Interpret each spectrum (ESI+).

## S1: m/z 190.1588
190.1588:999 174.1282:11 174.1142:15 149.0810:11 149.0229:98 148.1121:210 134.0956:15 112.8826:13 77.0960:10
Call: Composition C13H20N+; not identified further. (p = 1.00). tR 510 s.
Ranked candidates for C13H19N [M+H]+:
3,3-dimethyl-6-propan-2-yl-1,2-dihydroindole, CC(C)c1ccc2c(c1)NCC2(C)C (4%)
2-methyl-8-propan-2-yl-1,2,3,4-tetrahydroquinoline, CC1CCc2cccc(C(C)C)c2N1 (4%)
3,3-dimethyl-7-propan-2-yl-1,2-dihydroindole, CC(C)c1cccc2c1NCC2(C)C (4%)
not listed (88%)
Annotated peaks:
134.0956 = C9H12N+ loss of C4H8
148.1121 = C10H14N+ loss of C3H6
174.1282 = C12H16N+ loss of CH4
190.1588 = precursor

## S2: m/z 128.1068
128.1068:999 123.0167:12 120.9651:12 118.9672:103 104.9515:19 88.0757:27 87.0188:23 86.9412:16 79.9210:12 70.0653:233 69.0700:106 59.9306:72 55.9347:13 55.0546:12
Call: Composition C7H14NO+; not identified further. (p = 0.99). tR 552 s.
Ranked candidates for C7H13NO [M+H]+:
1-acetylpiperidine, CC(=O)N1CCCCC1 (13%)
not listed (87%)
Annotated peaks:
55.0546 = C4H7+ loss of C3H7NO
69.0700 = C5H9+ loss of C2H5NO
70.0653 = C4H8N+ loss of C3H6O
88.0757 = C4H10NO+ loss of C3H4
128.1068 = precursor

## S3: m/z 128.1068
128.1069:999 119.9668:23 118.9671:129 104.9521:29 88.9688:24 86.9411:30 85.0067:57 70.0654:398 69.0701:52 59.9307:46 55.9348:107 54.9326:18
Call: Composition C7H14NO+; not identified further. (p = 0.96). tR 448 s.
Annotated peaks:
69.0701 = C5H9+ loss of C2H5NO
70.0654 = C4H8N+ loss of C3H6O
128.1069 = precursor

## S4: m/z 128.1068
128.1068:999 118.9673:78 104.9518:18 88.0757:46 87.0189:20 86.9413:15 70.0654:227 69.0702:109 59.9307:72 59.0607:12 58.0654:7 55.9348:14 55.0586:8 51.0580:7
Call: Composition C7H14NO+; not identified further. (p = 0.99). tR 542 s.
Ranked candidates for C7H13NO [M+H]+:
1-acetylpiperidine, CC(=O)N1CCCCC1 (13%)
not listed (87%)
Annotated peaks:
69.0702 = C5H9+ loss of C2H5NO
70.0654 = C4H8N+ loss of C3H6O
88.0757 = C4H10NO+ loss of C3H4
128.1068 = precursor

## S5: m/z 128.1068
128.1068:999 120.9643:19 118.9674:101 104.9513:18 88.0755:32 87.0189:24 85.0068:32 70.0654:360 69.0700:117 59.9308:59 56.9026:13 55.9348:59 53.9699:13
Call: Composition C7H14NO+; not identified further. (p = 0.96). tR 500 s.
Annotated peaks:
69.0700 = C5H9+ loss of C2H5NO
70.0654 = C4H8N+ loss of C3H6O
88.0755 = C4H10NO+ loss of C3H4
128.1068 = precursor

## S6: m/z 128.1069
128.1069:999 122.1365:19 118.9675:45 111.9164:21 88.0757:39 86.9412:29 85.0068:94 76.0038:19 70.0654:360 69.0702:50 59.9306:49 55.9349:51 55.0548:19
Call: Composition C7H14NO+; not identified further. (p = 0.96). tR 458 s.
Annotated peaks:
55.0548 = C4H7+ loss of C3H7NO
69.0702 = C5H9+ loss of C2H5NO
70.0654 = C4H8N+ loss of C3H6O
88.0757 = C4H10NO+ loss of C3H4
128.1069 = precursor

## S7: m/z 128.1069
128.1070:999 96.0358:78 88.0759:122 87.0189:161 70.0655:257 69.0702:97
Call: C7H14NO+; most likely C7H13NO as [M+H]+. No structure assigned. (p = 0.91). tR 702 s.
Annotated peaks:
69.0702 = C5H9+ loss of C2H5NO
70.0655 = C4H8N+ loss of C3H6O
88.0759 = C4H10NO+ loss of C3H4
128.1070 = precursor

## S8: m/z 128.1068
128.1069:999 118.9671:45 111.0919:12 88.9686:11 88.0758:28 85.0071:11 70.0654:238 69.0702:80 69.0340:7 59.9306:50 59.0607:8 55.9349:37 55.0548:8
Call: Composition C7H14NO+; not identified further. (p = 0.99). tR 521 s.
Ranked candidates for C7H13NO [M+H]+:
1-acetylpiperidine, CC(=O)N1CCCCC1 (13%)
not listed (87%)
Annotated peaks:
69.0702 = C5H9+ loss of C2H5NO
70.0654 = C4H8N+ loss of C3H6O
88.0758 = C4H10NO+ loss of C3H4
128.1069 = precursor

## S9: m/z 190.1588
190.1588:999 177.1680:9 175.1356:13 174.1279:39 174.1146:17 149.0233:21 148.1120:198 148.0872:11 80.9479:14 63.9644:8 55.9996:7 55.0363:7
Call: Composition C13H20N+; not identified further. (p = 1.00). tR 536 s.
Ranked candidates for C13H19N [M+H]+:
3,3-dimethyl-6-propan-2-yl-1,2-dihydroindole, CC(C)c1ccc2c(c1)NCC2(C)C (4%)
2-methyl-8-propan-2-yl-1,2,3,4-tetrahydroquinoline, CC1CCc2cccc(C(C)C)c2N1 (4%)
3,3-dimethyl-7-propan-2-yl-1,2-dihydroindole, CC(C)c1cccc2c1NCC2(C)C (4%)
not listed (88%)
Annotated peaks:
148.1120 = C10H14N+ loss of C3H6
174.1279 = C12H16N+ loss of CH4
190.1588 = precursor

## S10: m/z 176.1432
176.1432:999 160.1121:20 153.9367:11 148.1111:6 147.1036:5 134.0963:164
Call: Composition C12H18N+; not identified further. (p = 1.00). tR 541 s.
Annotated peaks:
134.0963 = C9H12N+ loss of C3H6
160.1121 = C11H14N+ loss of CH4
176.1432 = precursor

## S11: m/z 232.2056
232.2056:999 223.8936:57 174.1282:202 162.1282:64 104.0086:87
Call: Composition C16H26N+; not identified further. (p = 0.99). tR 534 s.
Annotated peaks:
162.1282 = C11H16N+ loss of C5H10
174.1282 = C12H16N+ loss of C4H10
232.2056 = precursor

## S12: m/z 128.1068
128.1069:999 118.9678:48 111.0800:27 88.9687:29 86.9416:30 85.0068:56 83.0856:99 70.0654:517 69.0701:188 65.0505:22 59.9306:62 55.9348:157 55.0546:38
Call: Composition C7H14NO+; not identified further. (p = 0.96). tR 417 s.
Annotated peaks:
55.0546 = C4H7+ loss of C3H7NO
69.0701 = C5H9+ loss of C2H5NO
70.0654 = C4H8N+ loss of C3H6O
83.0856 = C6H11+ loss of CH3NO
111.0800 = C7H11O+ loss of NH3
128.1069 = precursor

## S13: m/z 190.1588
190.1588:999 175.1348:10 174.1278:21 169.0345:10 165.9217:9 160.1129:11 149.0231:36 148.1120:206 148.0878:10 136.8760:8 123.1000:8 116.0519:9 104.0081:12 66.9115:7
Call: Composition C13H20N+; not identified further. (p = 1.00). tR 546 s.
Annotated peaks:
148.1120 = C10H14N+ loss of C3H6
160.1129 = C11H14N+ loss of C2H6
174.1278 = C12H16N+ loss of CH4
190.1588 = precursor

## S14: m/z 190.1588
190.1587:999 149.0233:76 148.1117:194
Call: Composition C13H20N+; not identified further. (p = 1.00). tR 500 s.
Ranked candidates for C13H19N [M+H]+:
3,3-dimethyl-6-propan-2-yl-1,2-dihydroindole, CC(C)c1ccc2c(c1)NCC2(C)C (4%)
2-methyl-8-propan-2-yl-1,2,3,4-tetrahydroquinoline, CC1CCc2cccc(C(C)C)c2N1 (4%)
3,3-dimethyl-7-propan-2-yl-1,2-dihydroindole, CC(C)c1cccc2c1NCC2(C)C (4%)
not listed (88%)
Annotated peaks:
148.1117 = C10H14N+ loss of C3H6
190.1587 = precursor

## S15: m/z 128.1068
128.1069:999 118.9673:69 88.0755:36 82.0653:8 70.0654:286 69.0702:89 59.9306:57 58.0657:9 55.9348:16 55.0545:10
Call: Composition C7H14NO+; not identified further. (p = 0.99). tR 532 s.
Ranked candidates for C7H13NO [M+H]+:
1-acetylpiperidine, CC(=O)N1CCCCC1 (13%)
not listed (87%)
Annotated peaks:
69.0702 = C5H9+ loss of C2H5NO
70.0654 = C4H8N+ loss of C3H6O
88.0755 = C4H10NO+ loss of C3H4
128.1069 = precursor

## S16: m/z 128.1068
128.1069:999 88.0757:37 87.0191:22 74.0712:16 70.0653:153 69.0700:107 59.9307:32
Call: Composition C7H14NO+; not identified further. (p = 0.99). tR 563 s.
Ranked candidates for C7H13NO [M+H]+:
1-acetylpiperidine, CC(=O)N1CCCCC1 (13%)
not listed (87%)
Annotated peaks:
69.0700 = C5H9+ loss of C2H5NO
70.0653 = C4H8N+ loss of C3H6O
88.0757 = C4H10NO+ loss of C3H4
128.1069 = precursor

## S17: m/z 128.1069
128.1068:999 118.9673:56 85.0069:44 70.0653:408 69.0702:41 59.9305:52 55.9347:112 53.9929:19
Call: Composition C7H14NO+; not identified further. (p = 0.96). tR 437 s.
Annotated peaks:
69.0702 = C5H9+ loss of C2H5NO
70.0653 = C4H8N+ loss of C3H6O
128.1068 = precursor

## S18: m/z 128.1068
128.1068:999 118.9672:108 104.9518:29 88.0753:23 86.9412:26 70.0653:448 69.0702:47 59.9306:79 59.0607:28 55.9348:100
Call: Composition C7H14NO+; not identified further. (p = 0.99). tR 468 s.
Ranked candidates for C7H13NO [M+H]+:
1-acetylpiperidine, CC(=O)N1CCCCC1 (13%)
not listed (87%)
Annotated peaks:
69.0702 = C5H9+ loss of C2H5NO
70.0653 = C4H8N+ loss of C3H6O
88.0753 = C4H10NO+ loss of C3H4
128.1068 = precursor

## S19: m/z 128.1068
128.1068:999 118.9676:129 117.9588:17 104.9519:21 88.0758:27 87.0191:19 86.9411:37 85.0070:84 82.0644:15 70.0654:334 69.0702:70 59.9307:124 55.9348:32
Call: Composition C7H14NO+; not identified further. (p = 0.96). tR 489 s.
Annotated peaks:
69.0702 = C5H9+ loss of C2H5NO
70.0654 = C4H8N+ loss of C3H6O
82.0644 = C5H8N+ loss of C2H6O
88.0758 = C4H10NO+ loss of C3H4
128.1068 = precursor

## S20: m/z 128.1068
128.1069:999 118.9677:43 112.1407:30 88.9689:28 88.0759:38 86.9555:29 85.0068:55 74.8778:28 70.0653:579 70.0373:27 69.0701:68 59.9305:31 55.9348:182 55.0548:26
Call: Composition C7H14NO+; not identified further. (p = 0.99). tR 406 s.
Annotated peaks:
55.0548 = C4H7+ loss of C3H7NO
69.0701 = C5H9+ loss of C2H5NO
70.0653 = C4H8N+ loss of C3H6O
88.0759 = C4H10NO+ loss of C3H4
128.1069 = precursor

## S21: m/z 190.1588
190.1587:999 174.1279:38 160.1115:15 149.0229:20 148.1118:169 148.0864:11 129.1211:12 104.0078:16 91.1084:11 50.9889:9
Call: Composition C13H20N+; not identified further. (p = 1.00). tR 557 s.
Ranked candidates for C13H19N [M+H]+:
3,3-dimethyl-6-propan-2-yl-1,2-dihydroindole, CC(C)c1ccc2c(c1)NCC2(C)C (4%)
2-methyl-8-propan-2-yl-1,2,3,4-tetrahydroquinoline, CC1CCc2cccc(C(C)C)c2N1 (4%)
3,3-dimethyl-7-propan-2-yl-1,2-dihydroindole, CC(C)c1cccc2c1NCC2(C)C (4%)
not listed (88%)
Annotated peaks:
148.1118 = C10H14N+ loss of C3H6
160.1115 = C11H14N+ loss of C2H6
174.1279 = C12H16N+ loss of CH4
190.1587 = precursor

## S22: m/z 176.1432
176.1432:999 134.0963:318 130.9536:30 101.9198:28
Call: Composition C12H18N+; not identified further. (p = 0.99). tR 440 s.
Annotated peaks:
134.0963 = C9H12N+ loss of C3H6
176.1432 = precursor

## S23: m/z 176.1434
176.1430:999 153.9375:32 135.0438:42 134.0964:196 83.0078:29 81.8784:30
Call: Composition C12H18N+; not identified further. (p = 0.90). tR 429 s.
Annotated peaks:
134.0964 = C9H12N+ loss of C3H6
176.1430 = precursor

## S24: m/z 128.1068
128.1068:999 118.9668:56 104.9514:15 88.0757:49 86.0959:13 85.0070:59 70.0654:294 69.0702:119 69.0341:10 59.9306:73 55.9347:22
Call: Composition C7H14NO+; not identified further. (p = 0.96). tR 511 s.
Annotated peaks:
69.0702 = C5H9+ loss of C2H5NO
70.0654 = C4H8N+ loss of C3H6O
86.0959 = C5H12N+ loss of C2H2O
88.0757 = C4H10NO+ loss of C3H4
128.1068 = precursor

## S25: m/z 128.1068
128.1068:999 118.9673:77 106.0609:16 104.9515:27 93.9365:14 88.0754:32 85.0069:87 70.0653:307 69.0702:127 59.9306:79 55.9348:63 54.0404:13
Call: Composition C7H14NO+; not identified further. (p = 0.96). tR 479 s.
Annotated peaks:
69.0702 = C5H9+ loss of C2H5NO
70.0653 = C4H8N+ loss of C3H6O
88.0754 = C4H10NO+ loss of C3H4
128.1068 = precursor

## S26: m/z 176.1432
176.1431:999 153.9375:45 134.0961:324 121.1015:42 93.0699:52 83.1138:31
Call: Composition C12H18N+; not identified further. (p = 0.98). tR 407 s.
Annotated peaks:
93.0699 = C7H9+ loss of C5H9N
121.1015 = C9H13+ loss of C3H5N
134.0961 = C9H12N+ loss of C3H6
176.1431 = precursor

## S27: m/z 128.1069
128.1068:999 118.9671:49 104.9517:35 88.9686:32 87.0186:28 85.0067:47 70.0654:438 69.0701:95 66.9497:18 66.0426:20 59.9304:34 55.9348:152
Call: Composition C7H14NO+; not identified further. (p = 0.96). tR 427 s.
Annotated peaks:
69.0701 = C5H9+ loss of C2H5NO
70.0654 = C4H8N+ loss of C3H6O
128.1068 = precursor

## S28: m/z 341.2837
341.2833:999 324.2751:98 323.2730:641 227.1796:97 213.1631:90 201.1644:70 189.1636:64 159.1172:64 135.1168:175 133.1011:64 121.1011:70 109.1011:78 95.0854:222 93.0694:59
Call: Composition C24H37O+; not identified further. Likely class: Steroids and steroid derivatives. (p = 1.00). tR 393 s.
Annotated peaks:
93.0694 = C7H9+
95.0854 = C7H11+
109.1011 = C8H13+
121.1011 = C9H13+
133.1011 = C10H13+
135.1168 = C10H15+
159.1172 = C12H15+ loss of C12H22O
189.1636 = C14H21+ loss of C10H16O
201.1644 = C15H21+ loss of C9H16O
213.1631 = C16H21+ loss of C8H16O
227.1796 = C17H23+ loss of C7H14O
323.2730 = C24H35+ loss of H2O
341.2833 = precursor

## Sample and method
Organism or sample type: Rattus
Acquired on: Q Exactive
Preparation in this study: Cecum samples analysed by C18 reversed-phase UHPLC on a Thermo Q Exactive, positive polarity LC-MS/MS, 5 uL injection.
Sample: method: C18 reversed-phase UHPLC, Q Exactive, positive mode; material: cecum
Title: SEED - Rat Cecum
Tags: SEED, CMI, rat, cecum
